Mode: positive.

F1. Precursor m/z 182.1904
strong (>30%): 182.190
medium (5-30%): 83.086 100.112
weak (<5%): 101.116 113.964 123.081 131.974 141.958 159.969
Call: The ion is C12H24N+. Retention time: 2.4 min.
Annotated peaks: 182.190 = C12H24N+ precursor | 100.112 = C6H14N+ | 83.086 = C6H11+

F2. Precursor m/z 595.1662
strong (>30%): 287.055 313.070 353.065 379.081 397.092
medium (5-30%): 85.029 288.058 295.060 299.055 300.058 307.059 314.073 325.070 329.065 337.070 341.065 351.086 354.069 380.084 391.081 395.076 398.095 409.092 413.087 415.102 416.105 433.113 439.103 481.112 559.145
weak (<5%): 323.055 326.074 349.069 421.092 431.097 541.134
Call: The ion is C27H31O15+. Retention time: 2.5 min.
Annotated peaks: 559.145 = C27H27O13+ | 541.134 = C27H25O12+ | 481.112 = C25H21O10+ | 433.113 = C21H21O10+ | 431.097 = C21H19O10+ | 415.102 = C21H19O9+ | 413.087 = C21H17O9+ | 397.092 = C21H17O8+ | 353.065 = C19H13O7+ | 351.086 = C20H15O6+ | 341.065 = C18H13O7+ | 337.070 = C19H13O6+ | 329.065 = C17H13O7+ | 325.070 = C18H13O6+ | 323.055 = C18H11O6+ | 313.070 = C17H13O6+ | 307.059 = C18H11O5+ | 299.055 = C16H11O6+ | 295.060 = C17H11O5+ | 287.055 = C15H11O6+ | 85.029 = C4H5O2+

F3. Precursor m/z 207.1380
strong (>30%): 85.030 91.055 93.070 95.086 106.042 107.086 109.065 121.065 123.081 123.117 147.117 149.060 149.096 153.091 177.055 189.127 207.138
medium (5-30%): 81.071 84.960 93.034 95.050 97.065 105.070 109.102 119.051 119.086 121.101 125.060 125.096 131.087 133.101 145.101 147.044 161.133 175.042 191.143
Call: The ion is C13H19O2+. Retention time: 2.5 min.
Annotated peaks: 207.138 = C13H19O2+ precursor | 189.127 = C13H17O+ | 161.133 = C12H17+ | 153.091 = C9H13O2+ | 149.096 = C10H13O+ | 149.060 = C9H9O2+ | 147.117 = C11H15+ | 145.101 = C11H13+ | 133.101 = C10H13+ | 125.096 = C8H13O+ | 125.060 = C7H9O2+ | 123.117 = C9H15+ | 123.081 = C8H11O+ | 121.101 = C9H13+ | 121.065 = C8H9O+ | 119.086 = C9H11+ | 109.102 = C8H13+ | 109.065 = C7H9O+ | 107.086 = C8H11+ | 106.042 = C7H6O+• | 105.070 = C8H9+ | 97.065 = C6H9O+ | 95.086 = C7H11+ | 95.050 = C6H7O+ | 93.070 = C7H9+ | 93.034 = C6H5O+ | 91.055 = C7H7+

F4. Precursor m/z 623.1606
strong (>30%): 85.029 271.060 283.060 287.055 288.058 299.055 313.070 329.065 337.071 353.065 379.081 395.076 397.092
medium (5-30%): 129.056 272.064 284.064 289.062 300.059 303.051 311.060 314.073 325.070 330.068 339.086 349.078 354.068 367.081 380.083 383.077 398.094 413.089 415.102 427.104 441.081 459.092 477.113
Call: Ion C28H31O16+, likely [M+H]+ of C28H30O16; structure open. Class: Flavonoids. Retention time: 2.5 min.
Annotated peaks: 459.092 = C22H19O11+ | 441.081 = C22H17O10+ | 427.104 = C22H19O9+ | 415.102 = C21H19O9+ | 413.089 = C21H17O9+ | 397.092 = C21H17O8+ | 395.076 = C21H15O8+ | 383.077 = C20H15O8+ | 379.081 = C21H15O7+ | 367.081 = C20H15O7+ | 353.065 = C19H13O7+ | 349.078 = C13H17O11+ | 339.086 = C19H15O6+ | 337.071 = C19H13O6+ | 329.065 = C17H13O7+ | 313.070 = C17H13O6+ | 311.060 = C10H15O11+ | 303.051 = C15H11O7+ | 299.055 = C16H11O6+ | 287.055 = C15H11O6+ | 283.060 = C16H11O5+ | 271.060 = C15H11O5+ | 85.029 = C4H5O2+

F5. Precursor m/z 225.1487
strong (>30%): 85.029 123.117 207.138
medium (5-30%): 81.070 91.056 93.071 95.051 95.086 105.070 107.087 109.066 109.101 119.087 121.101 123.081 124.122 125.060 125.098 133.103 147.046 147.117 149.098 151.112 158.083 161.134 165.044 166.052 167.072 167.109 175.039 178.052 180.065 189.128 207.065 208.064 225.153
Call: The ion is C13H21O3+. Retention time: 2.5 min.
Annotated peaks: 207.138 = C13H19O2+ | 189.128 = C13H17O+ | 151.112 = C10H15O+ | 147.117 = C11H15+ | 125.060 = C7H9O2+ | 123.117 = C9H15+ | 123.081 = C8H11O+ | 121.101 = C9H13+ | 109.101 = C8H13+ | 105.070 = C8H9+ | 95.086 = C7H11+ | 85.029 = C4H5O2+ | 81.070 = C6H9+

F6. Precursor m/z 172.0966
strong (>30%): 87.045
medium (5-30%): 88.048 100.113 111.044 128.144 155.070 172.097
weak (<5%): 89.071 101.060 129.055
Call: The ion is C8H14NO3+. Retention time: 2.5 min.
Annotated peaks: 172.097 = C8H14NO3+ precursor | 155.070 = C8H11O3+ | 129.055 = C6H9O3+ | 111.044 = C6H7O2+ | 101.060 = C5H9O2+ | 100.113 = C6H14N+ | 87.045 = C4H7O2+

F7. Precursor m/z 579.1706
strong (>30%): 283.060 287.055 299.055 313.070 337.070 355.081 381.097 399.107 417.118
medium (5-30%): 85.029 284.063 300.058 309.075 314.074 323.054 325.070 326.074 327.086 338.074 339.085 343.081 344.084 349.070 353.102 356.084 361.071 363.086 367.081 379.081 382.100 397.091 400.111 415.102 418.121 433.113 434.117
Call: The ion is C27H31O14+. Class: Flavonoids. Retention time: 2.5 min.
Annotated peaks: 433.113 = C21H21O10+ | 417.118 = C21H21O9+ | 415.102 = C21H19O9+ | 399.107 = C21H19O8+ | 397.091 = C21H17O8+ | 381.097 = C21H17O7+ | 367.081 = C20H15O7+ | 355.081 = C19H15O7+ | 353.102 = C20H17O6+ | 343.081 = C18H15O7+ | 339.085 = C19H15O6+ | 337.070 = C19H13O6+ | 327.086 = C18H15O6+ | 325.070 = C18H13O6+ | 323.054 = C18H11O6+ | 313.070 = C17H13O6+ | 309.075 = C18H13O5+ | 299.055 = C16H11O6+ | 287.055 = C15H11O6+ | 283.060 = C16H11O5+ | 85.029 = C4H5O2+

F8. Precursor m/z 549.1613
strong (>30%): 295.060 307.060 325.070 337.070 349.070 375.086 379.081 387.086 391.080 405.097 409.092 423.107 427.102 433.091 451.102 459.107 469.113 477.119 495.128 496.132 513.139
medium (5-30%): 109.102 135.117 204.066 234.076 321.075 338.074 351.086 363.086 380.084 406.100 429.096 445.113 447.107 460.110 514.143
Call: Ion C26H29O13+, likely [M+H]+ of C26H28O13; structure open. Retention time: 2.5 min.
Ranked candidates for C26H28O13 [M+H]+: CC1OC(c2c(O)c(C3OCC(O)C(O)C3O)c3oc(-c4ccc(O)cc4)cc(=O)c3c2O)C(O)C(O)C1O (in silico) (8%) | CC1OC(c2c(O)c(C3OCC(O)C(O)C3O)c(O)c3c(=O)cc(-c4ccc(O)cc4)oc23)C(O)C(O)C1O (in silico) (4%) | other (88%)
Annotated peaks: 513.139 = C26H25O11+ | 495.128 = C26H23O10+ | 477.119 = C26H21O9+ | 469.113 = C24H21O10+ | 459.107 = C26H19O8+ | 451.102 = C24H19O9+ | 447.107 = C25H19O8+ | 445.113 = C22H21O10+ | 433.091 = C24H17O8+ | 429.096 = C25H17O7+ | 427.102 = C22H19O9+ | 423.107 = C23H19O8+ | 405.097 = C23H17O7+ | 387.086 = C23H15O6+ | 351.086 = C20H15O6+ | 337.070 = C19H13O6+ | 325.070 = C18H13O6+ | 321.075 = C19H13O5+ | 307.060 = C18H11O5+ | 295.060 = C17H11O5+ | 135.117 = C10H15+ | 109.102 = C8H13+

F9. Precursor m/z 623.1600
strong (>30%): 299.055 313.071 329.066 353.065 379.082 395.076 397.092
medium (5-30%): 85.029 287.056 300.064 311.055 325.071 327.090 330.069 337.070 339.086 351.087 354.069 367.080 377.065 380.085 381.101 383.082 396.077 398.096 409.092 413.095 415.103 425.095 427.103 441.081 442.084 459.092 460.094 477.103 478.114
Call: Ion C28H31O16+, likely [M+H]+ of C28H30O16; structure open. Class: Flavonoids. Retention time: 2.6 min.
Annotated peaks: 477.103 = C22H21O12+ | 459.092 = C22H19O11+ | 441.081 = C22H17O10+ | 427.103 = C22H19O9+ | 425.095 = C15H21O14+ | 415.103 = C21H19O9+ | 413.095 = C14H21O14+ | 409.092 = C22H17O8+ | 397.092 = C21H17O8+ | 395.076 = C21H15O8+ | 383.082 = C13H19O13+ | 379.082 = C21H15O7+ | 367.080 = C20H15O7+ | 353.065 = C19H13O7+ | 351.087 = C20H15O6+ | 339.086 = C19H15O6+ | 337.070 = C19H13O6+ | 329.066 = C17H13O7+ | 325.071 = C18H13O6+ | 313.071 = C17H13O6+ | 311.055 = C17H11O6+ | 300.064 = C16H12O6+• | 299.055 = C16H11O6+ | 287.056 = C15H11O6+ | 85.029 = C4H5O2+

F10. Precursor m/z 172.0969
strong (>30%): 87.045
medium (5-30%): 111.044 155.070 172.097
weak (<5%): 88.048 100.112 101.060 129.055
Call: The ion is C8H14NO3+. Retention time: 2.6 min.
Annotated peaks: 172.097 = C8H14NO3+ precursor | 155.070 = C8H11O3+ | 129.055 = C6H9O3+ | 111.044 = C6H7O2+ | 101.060 = C5H9O2+ | 100.112 = C6H14N+ | 87.045 = C4H7O2+

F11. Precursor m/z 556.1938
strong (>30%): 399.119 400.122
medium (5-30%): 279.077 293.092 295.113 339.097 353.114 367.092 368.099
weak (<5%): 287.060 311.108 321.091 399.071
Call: No annotation. Retention time: 2.6 min.

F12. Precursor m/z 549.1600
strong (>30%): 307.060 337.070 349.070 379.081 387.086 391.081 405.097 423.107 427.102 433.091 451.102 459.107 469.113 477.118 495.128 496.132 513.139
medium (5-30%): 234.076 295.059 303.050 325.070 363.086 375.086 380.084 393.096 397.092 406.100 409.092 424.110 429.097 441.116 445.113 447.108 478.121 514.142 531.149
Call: Ion C26H29O13+, likely [M+H]+ of C26H28O13; structure open. Class: Flavonoids. Retention time: 2.6 min.
Ranked candidates for C26H28O13 [M+H]+: CC1OC(c2c(O)c(C3OCC(O)C(O)C3O)c3oc(-c4ccc(O)cc4)cc(=O)c3c2O)C(O)C(O)C1O (in silico) (8%) | CC1OC(c2c(O)c(C3OCC(O)C(O)C3O)c(O)c3c(=O)cc(-c4ccc(O)cc4)oc23)C(O)C(O)C1O (in silico) (4%) | other (88%)
Annotated peaks: 531.149 = C26H27O12+ | 513.139 = C26H25O11+ | 495.128 = C26H23O10+ | 477.118 = C26H21O9+ | 469.113 = C24H21O10+ | 459.107 = C26H19O8+ | 451.102 = C24H19O9+ | 447.108 = C25H19O8+ | 445.113 = C22H21O10+ | 433.091 = C24H17O8+ | 429.097 = C25H17O7+ | 427.102 = C22H19O9+ | 423.107 = C23H19O8+ | 405.097 = C23H17O7+ | 397.092 = C21H17O8+ | 387.086 = C23H15O6+ | 337.070 = C19H13O6+ | 325.070 = C18H13O6+ | 307.060 = C18H11O5+ | 303.050 = C15H11O7+ | 295.059 = C17H11O5+

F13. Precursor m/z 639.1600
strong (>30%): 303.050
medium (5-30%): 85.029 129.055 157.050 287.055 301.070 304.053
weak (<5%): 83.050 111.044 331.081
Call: The ion is C28H31O17+. Class: Flavonoids. Retention time: 2.6 min.
Annotated peaks: 331.081 = C17H15O7+ | 303.050 = C15H11O7+ | 301.070 = C16H13O6+ | 287.055 = C15H11O6+ | 157.050 = C7H9O4+ | 129.055 = C6H9O3+ | 111.044 = C6H7O2+ | 85.029 = C4H5O2+ | 83.050 = C5H7O+

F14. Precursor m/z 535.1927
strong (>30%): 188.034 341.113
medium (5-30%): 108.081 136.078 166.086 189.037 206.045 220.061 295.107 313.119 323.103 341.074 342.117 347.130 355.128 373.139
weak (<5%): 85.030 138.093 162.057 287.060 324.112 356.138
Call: No annotation. Retention time: 2.7 min.

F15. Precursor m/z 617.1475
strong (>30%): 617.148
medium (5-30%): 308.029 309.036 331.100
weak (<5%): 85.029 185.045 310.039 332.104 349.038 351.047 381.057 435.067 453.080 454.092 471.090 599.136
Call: The ion is C27H30NaO15+. Retention time: 2.7 min.
Annotated peaks: 617.148 = C27H30NaO15+ precursor | 599.136 = C27H28NaO14+ | 471.090 = C21H20NaO11+ | 453.080 = C21H18NaO10+ | 435.067 = C21H16NaO9+ | 381.057 = C18H14NaO8+ | 351.047 = C17H12NaO7+ | 349.038 = C10H14NaO12+ | 331.100 = C12H20NaO9+ | 308.029 = C15H9NaO6+• | 185.045 = C8H9O5+ | 85.029 = C4H5O2+

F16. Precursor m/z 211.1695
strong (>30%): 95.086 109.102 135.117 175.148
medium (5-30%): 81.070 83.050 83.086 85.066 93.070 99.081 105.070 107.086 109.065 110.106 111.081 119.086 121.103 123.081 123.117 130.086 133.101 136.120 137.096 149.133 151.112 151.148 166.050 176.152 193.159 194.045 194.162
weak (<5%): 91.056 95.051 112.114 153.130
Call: The ion is C13H23O2+. Retention time: 2.7 min.
Annotated peaks: 193.159 = C13H21O+ | 175.148 = C13H19+ | 151.148 = C11H19+ | 151.112 = C10H15O+ | 149.133 = C11H17+ | 137.096 = C9H13O+ | 135.117 = C10H15+ | 133.101 = C10H13+ | 123.117 = C9H15+ | 123.081 = C8H11O+ | 111.081 = C7H11O+ | 109.102 = C8H13+ | 109.065 = C7H9O+ | 107.086 = C8H11+ | 105.070 = C8H9+ | 99.081 = C6H11O+ | 95.086 = C7H11+ | 93.070 = C7H9+ | 83.086 = C6H11+ | 83.050 = C5H7O+ | 81.070 = C6H9+

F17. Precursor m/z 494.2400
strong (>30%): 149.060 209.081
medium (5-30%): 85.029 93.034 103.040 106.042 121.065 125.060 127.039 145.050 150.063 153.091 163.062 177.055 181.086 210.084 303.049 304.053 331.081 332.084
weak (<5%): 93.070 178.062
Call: Ion C25H36NO9+, likely [M+NH4]+ of C25H32O9; structure open. Retention time: 2.7 min.
Ranked candidates for C25H32O9 [M+NH4]+: COc1cc(C(OC(C)=O)C(C)Oc2c(OC)cc(C=CCO)cc2OC)cc(OC)c1OC (12%) | other (88%)
Annotated peaks: 209.081 = C11H13O4+ | 181.086 = C10H13O3+ | 177.055 = C10H9O3+ | 153.091 = C9H13O2+ | 149.060 = C9H9O2+ | 145.050 = C6H9O4+ | 127.039 = C6H7O3+ | 125.060 = C7H9O2+ | 121.065 = C8H9O+ | 93.070 = C7H9+ | 93.034 = C6H5O+ | 85.029 = C4H5O2+

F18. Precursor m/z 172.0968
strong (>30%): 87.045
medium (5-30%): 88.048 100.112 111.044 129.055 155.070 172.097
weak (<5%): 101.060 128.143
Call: The ion is C8H14NO3+. Retention time: 2.7 min.
Annotated peaks: 172.097 = C8H14NO3+ precursor | 155.070 = C8H11O3+ | 129.055 = C6H9O3+ | 111.044 = C6H7O2+ | 101.060 = C5H9O2+ | 100.112 = C6H14N+ | 87.045 = C4H7O2+

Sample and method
Organism or sample type: Zea mays
Mass spectrometer: Q-Exactive
Method: Q-Exactive LC-MS/MS
Health: infected
Title: 3D-Maize I
